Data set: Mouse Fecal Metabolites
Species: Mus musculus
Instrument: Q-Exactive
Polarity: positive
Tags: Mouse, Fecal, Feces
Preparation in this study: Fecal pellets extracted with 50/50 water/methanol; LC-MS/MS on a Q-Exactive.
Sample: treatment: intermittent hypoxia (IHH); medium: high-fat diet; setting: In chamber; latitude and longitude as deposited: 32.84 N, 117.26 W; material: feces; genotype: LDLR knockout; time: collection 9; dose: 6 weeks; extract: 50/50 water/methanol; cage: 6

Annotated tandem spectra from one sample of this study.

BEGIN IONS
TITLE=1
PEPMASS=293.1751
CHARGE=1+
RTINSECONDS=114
293.1745 100 C18H21N4+ (precursor)
275.1640 67
229.1588 85 C14H19N3+•
121.1013 34 C9H13+
120.0810 47 C8H10N+
119.0857 47 C9H11+
86.0965 84 C5H12N+
84.0809 29 C5H10N+
72.0810 49 C4H10N+
70.0654 68 C4H8N+
END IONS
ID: Best formula C18H20N4 as [M+H]+; not identified further.

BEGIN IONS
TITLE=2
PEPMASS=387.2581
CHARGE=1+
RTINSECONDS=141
231.1701 13 C11H23N2O3+
157.0973 14 C7H13N2O2+
136.0761 13 C8H10NO+
129.1024 29 C6H13N2O+
120.0810 13 C8H10N+
116.0709 16 C5H10NO2+
86.0965 73 C5H12N+
84.0809 11 C5H10N+
72.0811 100 C4H10N+
70.0654 39 C4H8N+
END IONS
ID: C18H35N4O5+; most likely C18H34N4O5 as [M+H]+. No structure assigned.
Candidates for C18H34N4O5 [M+H]+, with the chance of each: 0.08 CCC(C)C(NC(=O)C(NC(=O)C(NC(=O)CN)C(C)C)C(C)C)C(=O)O (in silico); 0.03 CC(C)CC(NC(=O)C(NC(=O)C(NC(=O)CN)C(C)C)C(C)C)C(=O)O (in silico); 0.89 something else

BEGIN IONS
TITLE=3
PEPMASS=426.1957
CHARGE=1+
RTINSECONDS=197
426.1932 15 C21H32NO6S+ (precursor)
301.1817 28
283.1686 20 C19H23O2+
203.1066 27 C13H15O2+
177.0912 15 C11H13O2+
165.0911 100 C10H13O2+
149.0962 14 C10H13O+
126.0235 30
95.0855 16 C7H11+
81.0701 15 C6H9+
END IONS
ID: Composition C21H32NO6S+; not identified further.

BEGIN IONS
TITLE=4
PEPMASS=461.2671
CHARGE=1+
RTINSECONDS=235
399.2389 31
398.2365 94 C21H36NO4S+ (loss of CH5NO2)
264.1262 25 C11H22NO4S+
241.1945 22 C18H25+
159.1171 22 C12H15+
149.1327 24 C11H17+
126.0221 100 C2H8NO3S+
121.1012 51 C9H13+
109.1013 36 C8H13+
95.0856 29 C7H11+
END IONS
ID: Composition C22H41N2O6S+; not identified further. Another ion of the same compound would help confirm this.

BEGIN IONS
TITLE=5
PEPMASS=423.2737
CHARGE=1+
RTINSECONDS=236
389.2679 21
388.2565 31
387.2529 78 C24H35O4+ (loss of 2 H2O)
371.2579 90
370.2460 23
369.2424 40 C24H33O3+ (loss of 3 H2O)
353.2473 100
351.2311 34 C24H31O2+ (loss of H8O4)
335.2365 25
95.0855 22 C7H11+
END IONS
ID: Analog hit: 3alpha,6beta,7beta,12alpha-Tetrahydroxy-5beta-cholan-24-oic Acid | CC(CCC(=O)O)C1CCC2C3C(O)C(O)C4CC(O)CCC4(C)C3CC(O)C12C | [M+H-2H2O]+ | delta +34.0055 | +H2O2. (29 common, 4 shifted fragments) Ion formula C24H39O6+. The formula is firmer than the structure.

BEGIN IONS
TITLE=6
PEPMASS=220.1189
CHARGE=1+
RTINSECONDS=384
179.0930 100 C8H11N4O+ (loss of C2H3N)
178.1089 54 C8H12N5+ (loss of C2H2O)
162.1027 29 C9H12N3+ (loss of CH2N2O)
138.1046 40
137.0824 78 C6H9N4+ (loss of C4H5NO)
136.0872 45 C7H10N3+ (loss of C3H4N2O)
112.0871 90 C5H10N3+
111.0917 37 C6H11N2+
110.0715 40 C5H8N3+
109.0761 28 C6H9N2+
END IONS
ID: Best ion formula, uncertain: C10H14N5O+.

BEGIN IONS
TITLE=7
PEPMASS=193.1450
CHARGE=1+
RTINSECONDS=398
193.1477 49
177.1137 82
153.1135 50 C7H13N4+ (loss of C3H4)
151.0978 80 C7H11N4+ (loss of C3H6)
150.1027 46 C8H12N3+ (loss of C2H5N)
136.0872 100 C7H10N3+ (loss of C3H7N)
112.0871 86 C5H10N3+ (loss of C5H7N)
111.0918 82 C6H11N2+ (loss of C4H6N2)
110.0715 91 C5H8N3+ (loss of C5H9N)
109.0763 52 C6H9N2+ (loss of C4H8N2)
END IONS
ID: Best ion formula, uncertain: C10H17N4+.
